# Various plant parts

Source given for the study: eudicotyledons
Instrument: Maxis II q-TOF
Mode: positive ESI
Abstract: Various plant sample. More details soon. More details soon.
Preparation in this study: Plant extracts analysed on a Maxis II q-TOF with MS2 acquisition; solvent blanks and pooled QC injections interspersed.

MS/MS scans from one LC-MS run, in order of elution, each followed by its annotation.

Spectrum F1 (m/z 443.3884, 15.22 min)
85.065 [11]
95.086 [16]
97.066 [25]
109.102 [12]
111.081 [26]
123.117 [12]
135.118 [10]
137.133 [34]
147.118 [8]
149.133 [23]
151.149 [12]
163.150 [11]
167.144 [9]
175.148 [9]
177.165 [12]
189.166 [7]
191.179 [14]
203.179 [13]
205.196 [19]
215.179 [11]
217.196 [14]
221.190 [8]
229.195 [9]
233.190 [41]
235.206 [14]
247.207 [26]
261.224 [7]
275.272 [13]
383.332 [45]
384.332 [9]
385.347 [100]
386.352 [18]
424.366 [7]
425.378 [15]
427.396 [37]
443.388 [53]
The ion is C30H51O2+. Estimated probability 0.97.
Assigned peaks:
85.065: C5H9O+
95.086: C7H11+
97.066: C6H9O+
111.081: C7H11O+
137.133: C10H17+
151.149: C11H19+
167.144: C11H19O+
191.179: C14H23+
205.196: C15H25+
215.179: C16H23+
221.190: C15H25O+
229.195: C17H25+
233.190: C16H25O+
235.206: C16H27O+
247.207: C17H27O+ (loss of C13H24O)
383.332: C27H43O+ (loss of C3H8O)
385.347: C27H45O+ (loss of C3H6O)
425.378: C30H49O+ (loss of H2O)
443.388: C30H51O2+ (precursor)

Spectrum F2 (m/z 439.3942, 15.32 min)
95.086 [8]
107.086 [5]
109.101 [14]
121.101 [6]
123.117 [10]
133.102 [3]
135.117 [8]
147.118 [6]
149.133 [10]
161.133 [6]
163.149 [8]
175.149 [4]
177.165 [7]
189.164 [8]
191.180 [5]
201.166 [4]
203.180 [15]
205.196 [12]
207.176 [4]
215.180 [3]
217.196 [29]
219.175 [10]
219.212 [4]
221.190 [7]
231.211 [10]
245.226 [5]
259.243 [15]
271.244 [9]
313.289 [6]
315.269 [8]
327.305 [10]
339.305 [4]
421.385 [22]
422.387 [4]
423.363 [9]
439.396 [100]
The ion is C31H51O+. Estimated probability 1.00.
Assigned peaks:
95.086: C7H11+
107.086: C8H11+
109.101: C8H13+
189.164: C14H21+
191.180: C14H23+
215.180: C16H23+
217.196: C16H25+
221.190: C15H25O+
231.211: C17H27+
245.226: C18H29+ (loss of C13H22O)
259.243: C19H31+ (loss of C12H20O)
313.289: C23H37+ (loss of C8H14O)
315.269: C22H35O+ (loss of C9H16)
327.305: C24H39+ (loss of C7H12O)
339.305: C25H39+ (loss of C6H12O)
421.385: C31H49+ (loss of H2O)
423.363: C30H47O+ (loss of CH4)
439.396: C31H51O+ (precursor)

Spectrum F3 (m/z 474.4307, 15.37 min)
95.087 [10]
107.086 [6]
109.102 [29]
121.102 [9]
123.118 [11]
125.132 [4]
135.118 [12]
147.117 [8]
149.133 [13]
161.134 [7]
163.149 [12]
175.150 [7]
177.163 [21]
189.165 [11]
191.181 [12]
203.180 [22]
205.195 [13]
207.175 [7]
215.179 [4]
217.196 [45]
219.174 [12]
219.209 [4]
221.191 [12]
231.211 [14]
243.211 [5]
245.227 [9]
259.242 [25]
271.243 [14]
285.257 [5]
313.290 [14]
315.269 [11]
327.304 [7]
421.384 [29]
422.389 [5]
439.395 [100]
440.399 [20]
Likely formula C31H52O2 ([M+NH4]+, ion C31H56NO2+). Estimated probability 0.95.
Assigned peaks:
107.086: C8H11+
109.102: C8H13+
125.132: C9H17+
177.163: C13H21+
205.195: C15H25+
207.175: C14H23O+
219.174: C15H23O+
221.191: C15H25O+
231.211: C17H27+
243.211: C18H27+
245.227: C18H29+
259.242: C19H31+
271.243: C20H31+
285.257: C21H33+ (loss of C10H23NO2)
313.290: C23H37+ (loss of C8H19NO2)
315.269: C22H35O+ (loss of C9H21NO)
327.304: C24H39+ (loss of C7H17NO2)
421.384: C31H49+ (loss of 2 H2O + NH3)
439.395: C31H51O+ (loss of H2O + NH3)
